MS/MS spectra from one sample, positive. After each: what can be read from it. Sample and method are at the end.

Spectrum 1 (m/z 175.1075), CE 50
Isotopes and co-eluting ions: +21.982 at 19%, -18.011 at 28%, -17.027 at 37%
51.9177 25
60.0556 37
62.0621 31
70.0650 100 C4H8N+
72.0807 49 C4H10N+
82.9958 31
84.0808 93 C5H10N+ (C2H5NO3 lost)
112.0758 62 C6H10NO+ (CH5NO2 lost)
123.8376 27
Call: The ion is C7H15N2O3+. Likely class: Carboxylic acids and derivatives. Elutes at 19.0 min.
Structure candidates for C7H14N2O3 [M+H]+, most likely first: N-epsilon-Formyl-L-lysine, NC(CCCCNC=O)C(=O)O 19%; none of these 81%

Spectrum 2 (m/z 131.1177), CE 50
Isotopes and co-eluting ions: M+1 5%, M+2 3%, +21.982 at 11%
46.0290 18 CH4NO+ (C5H11N lost)
58.0288 31 C2H4NO+ (C4H11N lost)
69.0699 55 C5H9+ (CH6N2O lost)
72.0809 14 C4H10N+ (C2H5NO lost)
84.0809 15 C5H10N+ (CH5NO lost)
85.0475 17
85.0843 42
86.0963 100 C5H12N+ (CH3NO lost)
103.0543 25
105.0819 9
114.0914 39 C6H12NO+ (NH3 lost)
131.1181 12 precursor
Call: Ion C6H15N2O+, likely [M+H]+ of C6H14N2O; structure open. Likely class: Carboxylic acids and derivatives. Elutes at 19.0 min.
Structure candidates for C6H14N2O [M+H]+, most likely first: N-(5-aminopentyl)formamide, NCCCCCNC=O 45%; none of these 55%

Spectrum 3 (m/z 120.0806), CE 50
42.0338 2 C2H4N+ (C6H6 lost)
56.0494 25 C3H6N+ (C5H4 lost)
57.0335 2
74.0599 27
77.0384 3 C6H5+ (C2H5N lost)
91.0540 7 C7H7+ (CH3N lost)
93.0698 11 C7H9+ (HCN lost)
93.0767 2
95.0491 2
102.0548 4
103.0541 46 C8H7+ (NH3 lost)
105.0443 2
120.0807 100 precursor
Call: The ion is C8H10N+. May be an in-source fragment. Elutes at 19.0 min.

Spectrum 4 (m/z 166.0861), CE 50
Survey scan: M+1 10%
79.0541 2 C6H7+ (C3H5NO2 lost)
93.0696 3 C7H9+ (C2H3NO2 lost)
103.0542 14 C8H7+ (CH5NO2 lost)
107.0490 3 C7H7O+ (C2H5NO lost)
120.0807 100 C8H10N+ (CH2O2 lost)
Call: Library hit: Phenylalanine; C9H11NO2; [M+H]+; NC(Cc1ccccc1)C(=O)O. Class: Organic acids and derivatives / Carboxylic acids and derivatives. Elutes at 19.0 min.

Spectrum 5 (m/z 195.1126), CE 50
45.0335 23 C2H5O+
70.0650 100 C4H8N+
98.0600 52 C5H8NO+ (C5H7NO lost)
195.1126 66 precursor
Call: The ion is C10H15N2O2+. Elutes at 19.0 min.

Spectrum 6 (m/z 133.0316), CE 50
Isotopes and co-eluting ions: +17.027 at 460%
44.0294 6
44.9793 41 CHS+ (C4H8O2 lost)
57.0335 15 C3H5O+ (C2H4OS lost)
58.9950 15 C2H3S+ (C3H6O2 lost)
61.0106 99 C2H5S+ (C3H4O2 lost)
63.9843 6
75.0266 7 C3H7S+ (C2H2O2 lost)
77.0061 8 C2H5OS+ (C3H4O lost)
85.0107 10 C4H5S+ (CH4O2 lost)
85.0285 7 C4H5O2+ (CH4S lost)
87.0261 100 C4H7S+ (CH2O2 lost)
87.0939 7
87.0998 32
105.0364 7 C4H9OS+ (CO lost)
110.1214 6
133.0317 24 precursor
Call: The ion is C5H9O2S+. Elutes at 19.0 min.

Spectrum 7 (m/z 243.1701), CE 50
70.0651 33 C4H8N+
84.0443 24 C4H6NO+
84.0807 60 C5H10N+
86.0964 42 C5H12N+
98.0599 75 C5H8NO+
98.0963 100 C6H12N+
126.0541 17 C6H8NO2+
226.1645 16
Call: The ion is C12H23N2O3+. Elutes at 19.0 min.

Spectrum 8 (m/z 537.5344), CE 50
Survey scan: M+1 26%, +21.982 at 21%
60.0272 6
250.2156 7 C16H28NO+
281.2941 13 C18H37N2+
282.2790 100 C18H36NO+
Call: The ion is C34H69N2O2+. Likely class: Fatty Acyls. Elutes at 19.0 min.

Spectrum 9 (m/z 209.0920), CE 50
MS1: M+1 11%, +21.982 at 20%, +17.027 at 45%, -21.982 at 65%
70.0650 100 C4H8N+
84.0445 62 C4H6NO+
181.0975 35 C9H13N2O2+ (CO lost)
Call: The ion is C10H13N2O3+. Likely class: Carboxylic acids and derivatives. Elutes at 19.0 min.
Structure candidates, most likely first: 1,7-diazatricyclo[7.3.0.03,7]dodecane-2,6,8-trione, O=C1C2CCC(=O)N2C(=O)C2CCCN12 as [M+H]+ 21%; Cyclo(Pro-Glu), O=C(O)CCC1NC(=O)C2CCCN2C1=O as [M+H-H2O]+ 10%; PyroGlu-Pro, O=C1CCC(C(=O)N2CCCC2C(=O)O)N1 as [M+H-H2O]+ 6%; none of these 63%

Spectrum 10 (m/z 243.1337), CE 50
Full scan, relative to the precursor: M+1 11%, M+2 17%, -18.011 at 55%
70.0649 39 C4H8N+
81.0510 13
84.0440 16 C4H6NO+
84.0808 54 C5H10N+
86.0962 31 C5H12N+
95.0627 14
98.0601 57 C5H8NO+
98.0963 100 C6H12N+
147.1718 15
197.1269 15
Call: The ion is C11H19N2O4+. Elutes at 19.0 min.

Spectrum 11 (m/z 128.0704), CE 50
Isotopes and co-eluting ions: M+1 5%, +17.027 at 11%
55.0543 28 C4H7+ (C2H3NO2 lost)
70.0650 15 C4H8N+ (C2H2O2 lost)
82.0650 100 C5H8N+ (CH2O2 lost)
100.0758 23 C5H10NO+ (CO lost)
128.0708 46 precursor
Call: The ion is C6H10NO2+. Elutes at 19.0 min.
Structure candidates, most likely first: O=C(O)C1=NCCCC1 as [M+H]+ 31%; Isoguvacine, O=C(O)C1=CCNCC1 as [M+H]+ 7%; O=C(O)C1CCC(O)CN1 as [M+H-H2O]+ 4%; 4-Methylene-proline, C=C1CNC(C(=O)O)C1 as [M+H]+ 4%; none of these 54%

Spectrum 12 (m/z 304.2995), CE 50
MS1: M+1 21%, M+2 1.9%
58.0650 35 C3H8N+
91.0541 100 C7H7+
212.2372 22 C14H30N+ (C7H8 lost)
304.2999 34 precursor
Call: Benzododecinium, CCCCCCCCCCCC[N+](C)(C)Cc1ccccc1 or a close isomer (C21H38N, [M]+). Likely class: Benzene and substituted derivatives. Elutes at 19.0 min.
Structure candidates for C21H38N [M]+, most likely first: Benzododecinium, CCCCCCCCCCCC[N+](C)(C)Cc1ccccc1 97%; none of these 3%

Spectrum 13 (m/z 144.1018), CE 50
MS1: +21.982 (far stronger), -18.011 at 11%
70.0651 35 C4H8N+ (C3H6O2 lost)
72.0807 8 C4H10N+ (C3H4O2 lost)
98.0599 53 C5H8NO+ (C2H6O lost)
98.0963 100 C6H12N+ (CH2O2 lost)
144.1017 18 precursor
Call: The ion is C7H14NO2+. Likely class: Carboxylic acids and derivatives. Elutes at 19.0 min.

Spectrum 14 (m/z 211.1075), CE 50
70.0650 65 C4H8N+
72.0809 11 C4H10N+
86.0967 16 C5H12N+
98.0598 100 C5H8NO+
111.0556 20 C5H7N2O+
111.9171 9
126.0545 10 C6H8NO2+ (C4H7NO lost)
196.1187 10
211.1102 13
Call: The ion is C10H15N2O3+. Elutes at 19.0 min.
Structure candidates for C10H14N2O3 [M+H]+, most likely first: Cyclic-Pro-hyp, O=C1C2CC(O)CN2C(=O)C2CCCN12 10%; none of these 90%

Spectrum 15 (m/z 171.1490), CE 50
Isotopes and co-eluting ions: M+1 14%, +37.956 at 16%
46.0652 100 C2H8N+
55.0543 47 C4H7+
72.0444 90 C3H6NO+ (C6H13N lost)
89.0712 64 C3H9N2O+ (C6H10 lost)
150.0743 49
153.0651 51
Call: Ion C9H19N2O+, likely [M+H]+ of C9H18N2O; structure open. Likely class: Organic carbonic acids and derivatives. Elutes at 19.0 min.
Structure candidates for C9H18N2O [M+H]+, most likely first: 3-Cyclohexyl-1,1-dimethylurea, CN(C)C(=O)NC1CCCCC1 28%; none of these 72%

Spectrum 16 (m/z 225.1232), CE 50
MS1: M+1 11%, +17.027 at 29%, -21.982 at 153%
84.0444 100 C4H6NO+
86.0962 66 C5H12N+
98.0599 50 C5H8NO+
111.0553 49 C5H7N2O+
225.1221 42 precursor
Call: The ion is C11H17N2O3+. Elutes at 19.0 min.

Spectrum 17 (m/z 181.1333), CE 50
70.0651 100 C4H8N+
84.0442 55 C4H6NO+ (C6H11N lost)
181.1351 40 precursor
Call: The ion is C10H17N2O+. Elutes at 19.0 min.

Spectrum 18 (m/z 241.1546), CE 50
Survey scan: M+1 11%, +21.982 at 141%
53.9331 27
55.0542 31 C4H7+
70.0652 83 C4H8N+
72.0808 100 C4H10N+
82.0649 37 C5H8N+
86.0965 87 C5H12N+
89.9655 29
195.1488 49 C11H19N2O+ (CH2O2 lost)
241.1558 39 precursor
Call: The ion is C12H21N2O3+. Likely class: Carboxylic acids and derivatives. Elutes at 19.0 min.

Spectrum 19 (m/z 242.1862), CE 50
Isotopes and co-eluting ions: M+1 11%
70.0656 12 C4H8N+
84.0804 62 C5H10N+
85.0401 15 C3H5N2O+
86.0960 29 C5H12N+
112.0759 24 C6H10NO+
113.1073 20 C6H13N2+
141.1022 47 C7H13N2O+
152.1431 22 C10H18N+ (C2H6N2O2 lost)
197.1654 19 C11H21N2O+ (CH3NO lost)
225.1601 100 C12H21N2O2+ (NH3 lost)
242.1855 20 precursor
Call: Ion C12H24N3O2+, likely [M+H]+ of C12H23N3O2; structure open. Elutes at 19.0 min.
Structure candidates for C12H23N3O2 [M+H]+, most likely first: 3-(4-aminobutyl)-6-(2-methylpropyl)piperazine-2,5-dione, CC(C)CC1NC(=O)C(CCCCN)NC1=O 29%; 3-(4-aminobutyl)-6-[(2S)-butan-2-yl]piperazine-2,5-dione, CCC(C)C1NC(=O)C(CCCCN)NC1=O (in silico) 10%; none of these 61%

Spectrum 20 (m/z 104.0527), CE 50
52.9368 4
56.0494 100 C3H6N+ (CH4S lost)
57.0333 7
58.0653 10 C3H8N+ (CH2S lost)
61.0106 72 C2H5S+ (C2H5N lost)
74.0599 5
87.0444 6
94.8727 4
100.0087 4
Call: Ion C4H10NS+, likely [M+H]+ of C4H9NS; structure open. Elutes at 19.0 min.
Structure candidates for C4H9NS [M+H]+, most likely first: CSCCC=N (in silico) 17%; 1-(methylsulfanylmethyl)aziridine, CSCN1CC1 10%; N-(methylsulfanylmethyl)ethenamine, C=CNCSC 5%; none of these 68%

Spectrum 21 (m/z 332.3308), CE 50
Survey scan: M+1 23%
58.0650 41 C3H8N+
91.0541 100 C7H7+
240.2684 25 C16H34N+ (C7H8 lost)
332.3308 45 precursor
Call: The ion is C23H42N+. Likely class: Benzene and substituted derivatives. Elutes at 19.0 min.

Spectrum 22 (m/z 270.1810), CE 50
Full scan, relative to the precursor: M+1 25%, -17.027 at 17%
84.0807 100 C5H10N+
86.0966 40 C5H12N+
112.0758 59 C6H10NO+
141.1029 34 C7H13N2O+
160.9889 34
197.1655 39 C11H21N2O+ (C2H3NO2 lost)
211.1439 75 C11H19N2O2+ (C2H5NO lost)
225.1586 78 C12H21N2O2+ (CH3NO lost)
225.8840 36
Call: The ion is C13H24N3O3+. Likely class: Carboxylic acids and derivatives. Elutes at 19.0 min.

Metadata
MS platform: Thermo Orbitrap Exploris 240
Run type: pooled QC
Sample: material: Bacterial cells
Project: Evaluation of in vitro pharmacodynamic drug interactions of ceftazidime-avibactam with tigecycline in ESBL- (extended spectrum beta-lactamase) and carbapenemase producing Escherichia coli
